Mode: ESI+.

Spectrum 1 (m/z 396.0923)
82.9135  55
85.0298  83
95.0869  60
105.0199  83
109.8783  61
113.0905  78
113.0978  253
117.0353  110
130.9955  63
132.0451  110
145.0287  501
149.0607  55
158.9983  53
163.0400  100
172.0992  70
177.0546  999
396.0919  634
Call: Unknown. Eluted at 1.9 min.

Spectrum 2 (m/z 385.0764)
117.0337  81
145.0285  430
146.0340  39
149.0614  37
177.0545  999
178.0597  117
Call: Ion C16H17O11+, likely [M+H]+ of C16H16O11; structure open. (p = 0.98). Eluted at 2.1 min.
Annotated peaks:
117.0337: C8H5O+
145.0285: C9H5O2+
177.0545: C10H9O3+
Possible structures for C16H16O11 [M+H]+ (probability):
43% 2-Feruloylhydroxycitric acid, COc1cc(C=CC(=O)OC(C(=O)O)C(O)(CC(=O)O)C(=O)O)ccc1O
4% COc1cc(C=CC(=O)C(O)(C(=O)O)C(O)(CC(=O)O)C(=O)O)ccc1O
53% something else

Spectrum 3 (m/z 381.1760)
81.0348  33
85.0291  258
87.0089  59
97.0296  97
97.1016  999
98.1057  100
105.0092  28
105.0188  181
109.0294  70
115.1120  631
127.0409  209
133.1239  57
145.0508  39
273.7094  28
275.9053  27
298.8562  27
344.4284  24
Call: Ion C16H29O10+, likely [M+H]+ of C16H28O10; structure open. Class: Fatty Acyls. (p = 0.97). Eluted at 2.1 min.
Annotated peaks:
85.0291: C4H5O2+
97.1016: C7H13+
105.0188: C3H5O4+
109.0294: C6H5O2+
115.1120: C7H15O+

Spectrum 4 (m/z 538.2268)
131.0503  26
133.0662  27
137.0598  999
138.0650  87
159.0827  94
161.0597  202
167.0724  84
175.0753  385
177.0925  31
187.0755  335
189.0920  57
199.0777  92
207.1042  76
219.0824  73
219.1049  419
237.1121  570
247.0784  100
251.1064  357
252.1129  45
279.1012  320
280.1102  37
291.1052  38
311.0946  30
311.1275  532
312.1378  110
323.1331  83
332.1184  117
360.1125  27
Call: The ion is C26H36NO11+. Class: 2-arylbenzofuran flavonoids. (p = 1.00). Eluted at 2.7 min.
Annotated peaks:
137.0598: C8H9O2+
161.0597: C10H9O2+
175.0753: C11H11O2+
187.0755: C12H11O2+
189.0920: C12H13O2+
219.1049: C16H13N+•
237.1121: C13H17O4+
251.1064: C17H15O2+
279.1012: C18H15O3+
311.1275: C19H19O4+
323.1331: C13H23O9+
332.1184: C10H22NO11+

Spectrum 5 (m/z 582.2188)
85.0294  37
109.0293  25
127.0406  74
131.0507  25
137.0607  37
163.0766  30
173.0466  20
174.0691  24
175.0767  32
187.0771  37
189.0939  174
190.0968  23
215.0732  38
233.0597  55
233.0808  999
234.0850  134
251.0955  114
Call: Ion C27H36NO13+, likely [M+NH4]+ of C27H32O13; structure open. (p = 0.98). Eluted at 2.8 min.
Annotated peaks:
233.0597: C16H9O2+
233.0808: C13H13O4+
251.0955: C16H13NO2+•

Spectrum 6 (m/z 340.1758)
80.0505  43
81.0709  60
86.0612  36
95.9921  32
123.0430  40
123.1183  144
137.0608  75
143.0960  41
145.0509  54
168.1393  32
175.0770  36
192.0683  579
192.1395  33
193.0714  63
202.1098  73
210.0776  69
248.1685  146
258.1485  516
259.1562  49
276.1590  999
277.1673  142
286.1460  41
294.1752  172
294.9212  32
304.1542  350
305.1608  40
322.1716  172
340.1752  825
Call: The ion is C17H26NO6+. (p = 0.96). Eluted at 3.7 min.
Annotated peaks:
80.0505: C5H6N+
81.0709: C6H9+
137.0608: C8H9O2+
258.1485: C16H20NO2+ (loss of CH6O4)
276.1590: C16H22NO3+ (loss of CH2O2 + H2O)
277.1673: C16H23NO3+•
304.1542: C17H22NO4+ (loss of 2 H2O)
340.1752: precursor

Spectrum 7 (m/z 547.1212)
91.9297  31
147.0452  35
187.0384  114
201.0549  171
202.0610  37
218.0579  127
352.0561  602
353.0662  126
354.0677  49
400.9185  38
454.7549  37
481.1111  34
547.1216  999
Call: Ion C27H24NaO11+, likely [M+Na]+ of C27H24O11; structure open. (p = 0.92). Eluted at 4.0 min.
Annotated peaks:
147.0452: C9H7O2+
187.0384: C11H7O3+
201.0549: C12H9O3+
218.0579: C12H10O4+•
352.0561: C17H13NaO7+•
353.0662: C19H13O7+
481.1111: C23H22NaO10+ (loss of C4H2O)
547.1216: precursor

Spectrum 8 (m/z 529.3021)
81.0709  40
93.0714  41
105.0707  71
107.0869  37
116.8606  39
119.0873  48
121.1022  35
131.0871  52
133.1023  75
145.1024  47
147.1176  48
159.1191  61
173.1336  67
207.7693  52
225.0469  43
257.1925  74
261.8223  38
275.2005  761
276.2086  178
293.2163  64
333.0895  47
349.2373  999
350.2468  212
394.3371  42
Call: Ion C27H45O10+, likely [M+H]+ of C27H44O10; structure open. Class: Fatty Acyls. (p = 0.94). Eluted at 4.1 min.
Annotated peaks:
105.0707: C8H9+
133.1023: C10H13+
145.1024: C11H13+
147.1176: C11H15+
173.1336: C13H17+
275.2005: C18H27O2+
276.2086: C18H28O2+•
349.2373: C21H33O4+
350.2468: C21H34O4+•
Possible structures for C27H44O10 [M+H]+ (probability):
13% CCC=CCC1C(=O)C=CC1CCCCCCCC(=O)OCC(O)COC1OC(CO)C(O)C(O)C1O
87% something else

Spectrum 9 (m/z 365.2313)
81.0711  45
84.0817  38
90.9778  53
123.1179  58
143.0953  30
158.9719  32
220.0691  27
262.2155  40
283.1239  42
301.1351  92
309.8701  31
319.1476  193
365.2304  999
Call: Not annotated. Eluted at 4.3 min.

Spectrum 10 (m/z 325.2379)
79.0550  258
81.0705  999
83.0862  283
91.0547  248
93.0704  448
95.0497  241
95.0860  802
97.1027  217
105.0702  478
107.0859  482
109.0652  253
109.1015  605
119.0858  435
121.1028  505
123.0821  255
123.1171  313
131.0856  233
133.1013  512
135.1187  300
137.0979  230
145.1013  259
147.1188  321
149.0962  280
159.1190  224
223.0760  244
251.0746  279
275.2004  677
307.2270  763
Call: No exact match. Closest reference: 5-hydroxyculmorin, CC1(C)C(O)CCC2(C)C3C(O)CC2(C)C(O)C31 ([M+H-H2O]+ 237.1849), shifted by +88.0524 (+C4H8O2). Ion formula C19H33O4+. The formula is firmer than the structure. Eluted at 5.2 min.
Annotated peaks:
79.0550: C6H7+
81.0705: C6H9+
83.0862: C6H11+
91.0547: C7H7+
93.0704: C7H9+
95.0497: C6H7O+
95.0860: C7H11+
105.0702: C8H9+
107.0859: C8H11+
109.0652: C7H9O+
109.1015: C8H13+
119.0858: C9H11+
123.1171: C9H15+
131.0856: C10H11+
133.1013: C10H13+
145.1013: C11H13+
149.0962: C10H13O+
307.2270: C19H31O3+ (loss of H2O)

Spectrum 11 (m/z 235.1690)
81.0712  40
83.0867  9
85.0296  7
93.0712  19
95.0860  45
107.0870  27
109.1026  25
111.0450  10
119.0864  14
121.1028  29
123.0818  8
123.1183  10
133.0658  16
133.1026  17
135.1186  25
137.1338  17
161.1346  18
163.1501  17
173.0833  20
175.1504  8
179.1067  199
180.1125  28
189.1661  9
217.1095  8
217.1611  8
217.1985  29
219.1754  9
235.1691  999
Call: The ion is C15H23O2+. Class: Prenol lipids. (p = 1.00). Eluted at 5.3 min.
Annotated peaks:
83.0867: C6H11+
95.0860: C7H11+
111.0450: C6H7O2+
119.0864: C9H11+
133.0658: C9H9O+
179.1067: C11H15O2+ (loss of C4H8)
235.1691: precursor

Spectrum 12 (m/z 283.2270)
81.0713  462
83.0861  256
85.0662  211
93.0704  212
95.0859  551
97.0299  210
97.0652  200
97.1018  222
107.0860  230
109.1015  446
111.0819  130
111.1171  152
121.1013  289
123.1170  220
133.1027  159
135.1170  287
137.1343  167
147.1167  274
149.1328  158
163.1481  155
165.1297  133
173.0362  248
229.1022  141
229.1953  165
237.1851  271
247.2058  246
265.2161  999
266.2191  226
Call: The ion is C17H31O3+. (p = 0.99). Eluted at 5.3 min.
Annotated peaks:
83.0861: C6H11+
93.0704: C7H9+
95.0859: C7H11+
97.0652: C6H9O+
97.1018: C7H13+
107.0860: C8H11+
109.1015: C8H13+
111.1171: C8H15+
121.1013: C9H13+
123.1170: C9H15+
135.1170: C10H15+
147.1167: C11H15+
149.1328: C11H17+
163.1481: C12H19+
229.1953: C17H25+ (loss of 3 H2O)
237.1851: C15H25O2+ (loss of C2H6O)
247.2058: C17H27O+ (loss of 2 H2O)
265.2161: C17H29O2+ (loss of H2O)

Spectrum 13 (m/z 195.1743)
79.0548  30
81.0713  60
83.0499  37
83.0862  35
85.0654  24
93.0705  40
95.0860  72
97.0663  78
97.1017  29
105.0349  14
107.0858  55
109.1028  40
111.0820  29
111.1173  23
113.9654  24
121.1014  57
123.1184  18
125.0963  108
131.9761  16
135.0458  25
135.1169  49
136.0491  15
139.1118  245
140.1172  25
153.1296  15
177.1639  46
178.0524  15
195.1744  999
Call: The ion is C13H23O+. (p = 1.00). Eluted at 5.3 min.
Annotated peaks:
79.0548: C6H7+
83.0499: C5H7O+
83.0862: C6H11+
85.0654: C5H9O+
93.0705: C7H9+
95.0860: C7H11+
97.1017: C7H13+ (loss of C6H10O)
107.0858: C8H11+ (loss of C5H12O)
111.1173: C8H15+ (loss of C5H8O)
121.1014: C9H13+ (loss of C4H10O)
125.0963: C8H13O+ (loss of C5H10)
135.1169: C10H15+ (loss of C3H8O)
139.1118: C9H15O+ (loss of C4H8)
177.1639: C13H21+ (loss of H2O)
195.1744: precursor

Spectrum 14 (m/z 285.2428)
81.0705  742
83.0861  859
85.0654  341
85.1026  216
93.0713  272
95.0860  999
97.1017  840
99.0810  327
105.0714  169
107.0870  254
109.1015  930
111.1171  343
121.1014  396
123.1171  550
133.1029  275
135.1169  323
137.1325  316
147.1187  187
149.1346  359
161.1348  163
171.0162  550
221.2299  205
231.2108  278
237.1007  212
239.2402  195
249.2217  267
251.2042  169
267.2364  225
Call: The ion is C17H33O3+. (p = 1.00). Eluted at 5.4 min.
Annotated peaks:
81.0705: C6H9+
83.0861: C6H11+
85.0654: C5H9O+
95.0860: C7H11+
97.1017: C7H13+
99.0810: C6H11O+
109.1015: C8H13+
111.1171: C8H15+
121.1014: C9H13+
123.1171: C9H15+
135.1169: C10H15+
137.1325: C10H17+
231.2108: C17H27+ (loss of 3 H2O)
249.2217: C17H29O+ (loss of 2 H2O)

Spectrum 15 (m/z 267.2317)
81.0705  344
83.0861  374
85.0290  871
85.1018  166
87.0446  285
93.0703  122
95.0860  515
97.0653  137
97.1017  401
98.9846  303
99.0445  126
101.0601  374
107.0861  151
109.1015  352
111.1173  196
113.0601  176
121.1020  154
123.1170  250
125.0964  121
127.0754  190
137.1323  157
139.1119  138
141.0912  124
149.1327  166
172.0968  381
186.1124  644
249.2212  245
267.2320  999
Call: The ion is C17H31O2+. (p = 0.93). Eluted at 5.6 min.
Annotated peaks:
81.0705: C6H9+
83.0861: C6H11+
85.0290: C4H5O2+
85.1018: C6H13+
87.0446: C4H7O2+
93.0703: C7H9+
95.0860: C7H11+
97.0653: C6H9O+
97.1017: C7H13+
99.0445: C5H7O2+
101.0601: C5H9O2+
107.0861: C8H11+
109.1015: C8H13+
111.1173: C8H15+
113.0601: C6H9O2+
121.1020: C9H13+
123.1170: C9H15+
125.0964: C8H13O+
127.0754: C7H11O2+
137.1323: C10H17+
139.1119: C9H15O+
141.0912: C8H13O2+
149.1327: C11H17+
249.2212: C17H29O+ (loss of H2O)
267.2320: precursor

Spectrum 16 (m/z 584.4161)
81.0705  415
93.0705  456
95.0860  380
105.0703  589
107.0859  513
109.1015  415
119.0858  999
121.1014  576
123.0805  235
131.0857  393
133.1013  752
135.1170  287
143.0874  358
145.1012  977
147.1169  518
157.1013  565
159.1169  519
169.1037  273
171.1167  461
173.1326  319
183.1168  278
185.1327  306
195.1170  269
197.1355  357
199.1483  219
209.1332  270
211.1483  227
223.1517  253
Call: Best formula C32H54O8 as [M+NH4]+; not identified further. Eluted at 5.8 min.
Annotated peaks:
81.0705: C6H9+
93.0705: C7H9+
95.0860: C7H11+
105.0703: C8H9+
107.0859: C8H11+
109.1015: C8H13+
119.0858: C9H11+
121.1014: C9H13+
123.0805: C8H11O+
131.0857: C10H11+
133.1013: C10H13+
135.1170: C10H15+
145.1012: C11H13+
147.1169: C11H15+
157.1013: C12H13+
159.1169: C12H15+
171.1167: C13H15+
173.1326: C13H17+
183.1168: C14H15+
185.1327: C14H17+
195.1170: C15H15+
199.1483: C15H19+
209.1332: C16H17+
211.1483: C16H19+

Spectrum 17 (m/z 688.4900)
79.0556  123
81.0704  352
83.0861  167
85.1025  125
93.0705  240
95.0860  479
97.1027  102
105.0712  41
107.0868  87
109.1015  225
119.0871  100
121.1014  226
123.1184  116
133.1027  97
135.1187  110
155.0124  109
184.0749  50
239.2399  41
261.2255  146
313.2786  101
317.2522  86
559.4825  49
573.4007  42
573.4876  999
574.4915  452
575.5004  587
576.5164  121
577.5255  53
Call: The ion is C37H71NO8P+. Class: Glycerophospholipids. (p = 0.97). Eluted at 5.9 min.
Annotated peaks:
81.0704: C6H9+
83.0861: C6H11+
93.0705: C7H9+
95.0860: C7H11+
109.1015: C8H13+
121.1014: C9H13+

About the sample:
Sample origin: Zea mays
Acquired on: Q-Exactive
Sample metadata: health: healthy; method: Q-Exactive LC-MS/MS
Data set: 3D-Maize I
MassIVE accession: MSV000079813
